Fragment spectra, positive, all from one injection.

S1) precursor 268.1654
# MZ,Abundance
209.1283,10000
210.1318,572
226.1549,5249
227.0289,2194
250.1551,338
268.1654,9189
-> C13H22N3O3+; most likely C13H21N3O3 as [M+H]+. No structure assigned. Class: Carboxylic acids and derivatives. Elutes at 64 s.
Ranked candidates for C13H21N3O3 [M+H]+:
- CC(=O)NCCCCC1NC(=O)C2CCCN2C1=O (in silico): 21%
- none of these: 79%
Fragment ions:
- m/z 268.1654 precursor
- m/z 226.1549 C11H20N3O2+ (C2H2O lost)
- m/z 209.1283 C11H17N2O2+ (C2H5NO lost)

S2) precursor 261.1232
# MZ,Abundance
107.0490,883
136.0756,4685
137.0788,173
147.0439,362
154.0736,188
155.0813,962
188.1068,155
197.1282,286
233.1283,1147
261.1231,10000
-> Tentative: cyclo(tyrosyl-prolyl) (C14H16N2O3, [M+H]+), O=C1NC(Cc2ccc(O)cc2)C(=O)N2CCCC12, or a close isomer. Compound class: Carboxylic acids and derivatives. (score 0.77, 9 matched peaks). Elutes at 87 s.
Fragment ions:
- m/z 261.1231 precursor
- m/z 233.1283 C13H17N2O2+ (CO lost)
- m/z 188.1068 C12H14NO+ (C2H3NO2 lost)
- m/z 155.0813 C7H11N2O2+
- m/z 147.0439 C9H7O2+
- m/z 136.0756 C8H10NO+
- m/z 107.0490 C7H7O+

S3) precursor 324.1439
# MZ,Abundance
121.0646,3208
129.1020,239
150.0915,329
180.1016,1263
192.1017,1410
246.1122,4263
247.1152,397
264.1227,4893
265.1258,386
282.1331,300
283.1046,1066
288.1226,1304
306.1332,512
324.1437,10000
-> Ion formula C16H22NO6+; adduct and structure open. Elutes at 92 s.
Fragment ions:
- m/z 324.1437 precursor
- m/z 306.1332 C16H20NO5+ (H2O lost)
- m/z 288.1226 C16H18NO4+ (2 H2O lost)
- m/z 283.1046 C13H17NO6+•
- m/z 282.1331 C14H20NO5+ (C2H2O lost)
- m/z 264.1227 C14H18NO4+ (C2H4O2 lost)
- m/z 246.1122 C14H16NO3+ (C2H6O3 lost)
- m/z 192.1017 C11H14NO2+
- m/z 180.1016 C10H14NO2+
- m/z 150.0915 C9H12NO+
- m/z 121.0646 C8H9O+

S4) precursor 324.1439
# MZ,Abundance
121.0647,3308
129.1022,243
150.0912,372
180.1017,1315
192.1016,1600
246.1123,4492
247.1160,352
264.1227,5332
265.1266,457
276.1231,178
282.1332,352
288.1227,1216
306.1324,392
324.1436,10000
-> Ion formula C16H22NO6+; adduct and structure open. Elutes at 97 s.
Fragment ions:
- m/z 324.1436 precursor
- m/z 306.1324 C16H20NO5+ (H2O lost)
- m/z 288.1227 C16H18NO4+ (2 H2O lost)
- m/z 282.1332 C14H20NO5+ (C2H2O lost)
- m/z 264.1227 C14H18NO4+ (C2H4O2 lost)
- m/z 246.1123 C14H16NO3+ (C2H6O3 lost)
- m/z 192.1016 C11H14NO2+
- m/z 180.1017 C10H14NO2+
- m/z 150.0912 C9H12NO+
- m/z 121.0647 C8H9O+

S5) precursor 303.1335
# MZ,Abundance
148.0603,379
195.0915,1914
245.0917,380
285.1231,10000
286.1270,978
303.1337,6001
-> Ion formula C16H19N2O4+; adduct and structure open. Elutes at 108 s.
Fragment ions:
- m/z 303.1337 precursor
- m/z 285.1231 C16H17N2O3+ (H2O lost)
- m/z 195.0915 C13H11N2+

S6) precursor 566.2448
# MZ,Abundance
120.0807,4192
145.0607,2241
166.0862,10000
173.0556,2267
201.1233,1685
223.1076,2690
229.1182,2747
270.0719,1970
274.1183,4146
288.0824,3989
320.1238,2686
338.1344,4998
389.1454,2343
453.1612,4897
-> C25H36N5O10+; most likely C25H35N5O10 as [M+H]+. No structure assigned. Class: Polypeptides. Elutes at 134 s.
Fragment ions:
- m/z 453.1612 C19H25N4O9+
- m/z 338.1344 C15H20N3O6+
- m/z 320.1238 C15H18N3O5+
- m/z 288.0824 C10H14N3O7+
- m/z 274.1183 C14H16N3O3+
- m/z 270.0719 C10H12N3O6+
- m/z 229.1182 C10H17N2O4+
- m/z 223.1076 C11H15N2O3+
- m/z 201.1233 C9H17N2O3+
- m/z 173.0556 C6H9N2O4+
- m/z 166.0862 C9H12NO2+
- m/z 145.0607 C5H9N2O3+
- m/z 120.0807 C8H10N+

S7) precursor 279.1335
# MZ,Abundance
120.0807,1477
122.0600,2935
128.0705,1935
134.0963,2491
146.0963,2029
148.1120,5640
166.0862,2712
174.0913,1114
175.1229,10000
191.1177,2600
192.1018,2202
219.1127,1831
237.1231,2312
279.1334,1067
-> C14H19N2O4+; most likely C14H18N2O4 as [M+H]+. No structure assigned. Elutes at 141 s.
Fragment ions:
- m/z 279.1334 precursor
- m/z 237.1231 C12H17N2O3+ (C2H2O lost)
- m/z 219.1127 C12H15N2O2+ (C2H4O2 lost)
- m/z 192.1018 C11H14NO2+ (C3H5NO2 lost)
- m/z 191.1177 C11H15N2O+ (C3H4O3 lost)
- m/z 175.1229 C11H15N2+
- m/z 174.0913 C11H12NO+
- m/z 166.0862 C9H12NO2+
- m/z 148.1120 C10H14N+
- m/z 146.0963 C10H12N+
- m/z 134.0963 C9H12N+
- m/z 128.0705 C6H10NO2+
- m/z 122.0600 C7H8NO+
- m/z 120.0807 C8H10N+

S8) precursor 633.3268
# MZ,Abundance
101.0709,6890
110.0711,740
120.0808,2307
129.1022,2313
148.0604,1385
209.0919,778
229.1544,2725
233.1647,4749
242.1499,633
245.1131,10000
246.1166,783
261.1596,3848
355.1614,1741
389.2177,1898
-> C30H45N6O9+; most likely C30H44N6O9 as [M+H]+. No structure assigned. Class: Polypeptides. Elutes at 144 s.
Ranked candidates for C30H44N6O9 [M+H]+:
- CC(C)CC(NC(=O)C(N)Cc1ccccc1)C(=O)NC(CCC(N)=O)C(=O)N1CCCC1C(=O)NC(CCC(=O)O)C(=O)O (in silico): 10%
- CCC(C)C(NC(=O)C(N)Cc1ccccc1)C(=O)NC(CCC(N)=O)C(=O)N1CCCC1C(=O)NC(CCC(=O)O)C(=O)O (in silico): 3%
- none of these: 87%
Fragment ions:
- m/z 355.1614 C15H23N4O6+
- m/z 261.1596 C15H21N2O2+
- m/z 245.1131 C10H17N2O5+
- m/z 242.1499 C11H20N3O3+
- m/z 233.1647 C14H21N2O+
- m/z 229.1544 C11H21N2O3+
- m/z 209.0919 C10H13N2O3+
- m/z 148.0604 C5H10NO4+
- m/z 129.1022 C6H13N2O+
- m/z 120.0808 C8H10N+
- m/z 110.0711 C5H8N3+
- m/z 101.0709 C4H9N2O+

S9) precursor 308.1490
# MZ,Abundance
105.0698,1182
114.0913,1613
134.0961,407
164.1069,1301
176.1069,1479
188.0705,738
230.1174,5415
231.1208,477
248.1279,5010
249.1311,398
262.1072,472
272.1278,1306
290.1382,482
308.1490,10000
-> Ion formula C16H22NO5+; adduct and structure open. Elutes at 160 s.
Fragment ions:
- m/z 308.1490 precursor
- m/z 290.1382 C16H20NO4+ (H2O lost)
- m/z 272.1278 C16H18NO3+ (2 H2O lost)
- m/z 262.1072 C14H16NO4+ (C2H6O lost)
- m/z 248.1279 C14H18NO3+ (C2H4O2 lost)
- m/z 230.1174 C14H16NO2+ (C2H6O3 lost)
- m/z 188.0705 C11H10NO2+
- m/z 176.1069 C11H14NO+
- m/z 164.1069 C10H14NO+
- m/z 134.0961 C9H12N+
- m/z 114.0913 C6H12NO+
- m/z 105.0698 C8H9+

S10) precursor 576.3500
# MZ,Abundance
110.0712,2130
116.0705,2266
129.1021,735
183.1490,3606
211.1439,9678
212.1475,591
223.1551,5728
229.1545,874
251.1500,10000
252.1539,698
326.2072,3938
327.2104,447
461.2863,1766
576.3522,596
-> C28H46N7O6+; most likely C28H45N7O6 as [M+H]+. No structure assigned. Class: Polypeptides. Elutes at 165 s.
Ranked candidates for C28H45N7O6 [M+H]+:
- CC(C)CC(NC(=O)C1CCCN1C(=O)C(CC(C)C)NC(=O)C(N)Cc1cnc[nH]1)C(=O)N1CCCC1C(=O)O: 13%
- CCC(C)C(NC(=O)C1CCCN1C(=O)C(NC(=O)C(N)Cc1cnc[nH]1)C(C)CC)C(=O)N1CCCC1C(=O)O (in silico): 4%
- CCC(C)C(NC(=O)C(N)Cc1cnc[nH]1)C(=O)N1CCCC1C(=O)NC(CC(C)C)C(=O)N1CCCC1C(=O)O (in silico): 3%
- none of these: 80%
Fragment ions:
- m/z 576.3522 precursor
- m/z 461.2863 C23H37N6O4+
- m/z 229.1545 C11H21N2O3+
- m/z 211.1439 C11H19N2O2+
- m/z 183.1490 C10H19N2O+
- m/z 129.1021 C6H13N2O+
- m/z 116.0705 C5H10NO2+
- m/z 110.0712 C5H8N3+

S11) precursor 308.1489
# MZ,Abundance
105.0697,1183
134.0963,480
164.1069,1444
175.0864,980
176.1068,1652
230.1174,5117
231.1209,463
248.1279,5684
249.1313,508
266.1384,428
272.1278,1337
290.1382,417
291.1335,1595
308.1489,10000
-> Ion formula C16H22NO5+; adduct and structure open. Elutes at 166 s.
Fragment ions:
- m/z 308.1489 precursor
- m/z 290.1382 C16H20NO4+ (H2O lost)
- m/z 272.1278 C16H18NO3+ (2 H2O lost)
- m/z 266.1384 C14H20NO4+ (C2H2O lost)
- m/z 248.1279 C14H18NO3+ (C2H4O2 lost)
- m/z 230.1174 C14H16NO2+ (C2H6O3 lost)
- m/z 176.1068 C11H14NO+
- m/z 164.1069 C10H14NO+
- m/z 134.0963 C9H12N+
- m/z 105.0697 C8H9+

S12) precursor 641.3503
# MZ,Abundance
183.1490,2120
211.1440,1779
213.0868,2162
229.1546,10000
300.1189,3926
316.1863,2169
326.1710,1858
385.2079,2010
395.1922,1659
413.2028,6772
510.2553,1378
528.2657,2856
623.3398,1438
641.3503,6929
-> C29H49N6O10+; most likely C29H48N6O10 as [M+H]+. No structure assigned. Elutes at 166 s.
Fragment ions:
- m/z 641.3503 precursor
- m/z 623.3398 C29H47N6O9+ (H2O lost)
- m/z 528.2657 C23H38N5O9+
- m/z 510.2553 C23H36N5O8+
- m/z 413.2028 C18H29N4O7+
- m/z 326.1710 C15H24N3O5+
- m/z 316.1863 C14H26N3O5+
- m/z 300.1189 C12H18N3O6+
- m/z 229.1546 C11H21N2O3+
- m/z 213.0868 C9H13N2O4+
- m/z 211.1440 C11H19N2O2+
- m/z 183.1490 C10H19N2O+

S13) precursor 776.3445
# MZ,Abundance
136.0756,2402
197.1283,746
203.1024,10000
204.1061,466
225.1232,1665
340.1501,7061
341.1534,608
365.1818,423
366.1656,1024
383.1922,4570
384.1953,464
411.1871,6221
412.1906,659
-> C35H50N7O13+; most likely C35H49N7O13 as [M+H]+. No structure assigned. Class: Polypeptides. Elutes at 171 s.
Ranked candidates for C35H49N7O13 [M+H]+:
- CC(C)CC(NC(=O)C1CCC(=O)N1)C(=O)NC(CC(=O)O)C(=O)NC(C)C(=O)NC(Cc1ccc(O)cc1)C(=O)N1CCCC1C(=O)NC(CO)C(=O)O (in silico): 10%
- none of these: 90%
Fragment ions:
- m/z 225.1232 C11H17N2O3+
- m/z 203.1024 C8H15N2O4+
- m/z 197.1283 C10H17N2O2+
- m/z 136.0756 C8H10NO+

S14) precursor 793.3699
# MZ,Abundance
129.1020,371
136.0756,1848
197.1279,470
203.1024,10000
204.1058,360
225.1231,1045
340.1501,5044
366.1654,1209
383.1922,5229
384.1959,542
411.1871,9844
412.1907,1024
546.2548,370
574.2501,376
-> Ion formula C33H54N8NaO13+; adduct and structure open. This ion alone may not settle the call. Elutes at 171 s.
Fragment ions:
- m/z 225.1231 C11H17N2O3+
- m/z 197.1279 C10H17N2O2+
- m/z 136.0756 C8H10NO+

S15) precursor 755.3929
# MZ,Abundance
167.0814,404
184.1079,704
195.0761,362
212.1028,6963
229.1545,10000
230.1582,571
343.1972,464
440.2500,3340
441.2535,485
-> C33H55N8O12+; most likely C33H54N8O12 as [M+H]+. No structure assigned. Elutes at 173 s.
Fragment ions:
- m/z 229.1545 C11H21N2O3+
- m/z 212.1028 C9H14N3O3+
- m/z 184.1079 C8H14N3O2+
- m/z 167.0814 C8H11N2O2+

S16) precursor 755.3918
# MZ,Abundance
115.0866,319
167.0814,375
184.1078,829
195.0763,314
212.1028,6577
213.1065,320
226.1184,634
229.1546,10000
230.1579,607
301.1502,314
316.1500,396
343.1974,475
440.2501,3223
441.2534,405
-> C33H55N8O12+; most likely C33H54N8O12 as [M+H]+. No structure assigned. Elutes at 178 s.
Fragment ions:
- m/z 229.1546 C11H21N2O3+
- m/z 226.1184 C10H16N3O3+
- m/z 212.1028 C9H14N3O3+
- m/z 184.1078 C8H14N3O2+

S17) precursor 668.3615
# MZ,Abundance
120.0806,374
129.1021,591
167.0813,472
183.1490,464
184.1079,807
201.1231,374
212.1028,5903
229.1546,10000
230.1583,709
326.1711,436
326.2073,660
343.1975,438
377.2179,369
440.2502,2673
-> C30H50N7O10+; most likely C30H49N7O10 as [M+H]+. No structure assigned. Class: Peptidomimetics. Elutes at 182 s.
Fragment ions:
- m/z 229.1546 C11H21N2O3+
- m/z 212.1028 C9H14N3O3+
- m/z 184.1079 C8H14N3O2+
- m/z 183.1490 C10H19N2O+
- m/z 167.0813 C8H11N2O2+
- m/z 129.1021 C6H13N2O+

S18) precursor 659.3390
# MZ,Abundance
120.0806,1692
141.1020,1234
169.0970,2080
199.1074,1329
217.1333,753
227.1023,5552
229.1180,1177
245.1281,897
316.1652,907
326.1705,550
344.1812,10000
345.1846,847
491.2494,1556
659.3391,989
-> C32H47N6O9+; most likely C32H46N6O9 as [M+H]+. No structure assigned. Class: Carboxylic acids and derivatives. Elutes at 189 s.
Ranked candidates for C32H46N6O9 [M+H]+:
- CC(N)C(=O)N1CCCC1C(=O)NC(Cc1ccccc1)C(=O)N1CCCC1C(=O)NC(CCC(=O)O)C(=O)NC(C(=O)O)C(C)C (in silico): 23%
- none of these: 77%
Fragment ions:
- m/z 659.3391 precursor
- m/z 491.2494 C24H35N4O7+
- m/z 344.1812 C15H26N3O6+
- m/z 326.1705 C15H24N3O5+
- m/z 316.1652 C17H22N3O3+
- m/z 245.1281 C14H17N2O2+
- m/z 229.1180 C10H17N2O4+
- m/z 227.1023 C10H15N2O4+
- m/z 217.1333 C13H17N2O+
- m/z 199.1074 C9H15N2O3+
- m/z 169.0970 C8H13N2O2+
- m/z 141.1020 C7H13N2O+
- m/z 120.0806 C8H10N+

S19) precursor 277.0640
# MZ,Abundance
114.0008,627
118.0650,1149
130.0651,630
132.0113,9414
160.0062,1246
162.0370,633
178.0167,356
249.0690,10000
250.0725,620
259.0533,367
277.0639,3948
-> Ion formula C13H13N2O3S+; adduct and structure open. Elutes at 194 s.
Fragment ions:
- m/z 277.0639 precursor
- m/z 249.0690 C12H13N2O2S+ (CO lost)
- m/z 162.0370 C9H8NS+
- m/z 160.0062 C5H6NO3S+
- m/z 132.0113 C4H6NO2S+
- m/z 130.0651 C9H8N+
- m/z 118.0650 C8H8N+
- m/z 114.0008 C4H4NOS+

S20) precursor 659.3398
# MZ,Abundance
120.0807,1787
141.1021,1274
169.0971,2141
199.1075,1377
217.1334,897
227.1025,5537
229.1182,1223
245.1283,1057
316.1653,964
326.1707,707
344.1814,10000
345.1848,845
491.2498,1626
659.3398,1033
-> C32H47N6O9+; most likely C32H46N6O9 as [M+H]+. No structure assigned. Class: Carboxylic acids and derivatives. Elutes at 194 s.
Ranked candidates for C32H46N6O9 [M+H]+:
- CC(N)C(=O)N1CCCC1C(=O)NC(Cc1ccccc1)C(=O)N1CCCC1C(=O)NC(CCC(=O)O)C(=O)NC(C(=O)O)C(C)C (in silico): 23%
- none of these: 77%
Fragment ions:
- m/z 659.3398 precursor
- m/z 491.2498 C24H35N4O7+
- m/z 344.1814 C15H26N3O6+
- m/z 326.1707 C15H24N3O5+
- m/z 316.1653 C17H22N3O3+
- m/z 245.1283 C14H17N2O2+
- m/z 229.1182 C10H17N2O4+
- m/z 227.1025 C10H15N2O4+
- m/z 217.1334 C13H17N2O+
- m/z 199.1075 C9H15N2O3+
- m/z 169.0971 C8H13N2O2+
- m/z 141.1021 C7H13N2O+
- m/z 120.0807 C8H10N+

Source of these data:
Organism or sample type: Streptomyces sp.
Instrument: Q Exactive
Preparation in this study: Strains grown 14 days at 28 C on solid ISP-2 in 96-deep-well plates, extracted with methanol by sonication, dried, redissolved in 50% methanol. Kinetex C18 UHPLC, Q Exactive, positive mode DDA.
Medium: ISP-2 agar
Time: 14 days
Material: culture extract
Method: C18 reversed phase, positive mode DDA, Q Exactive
Extract: methanol
Title: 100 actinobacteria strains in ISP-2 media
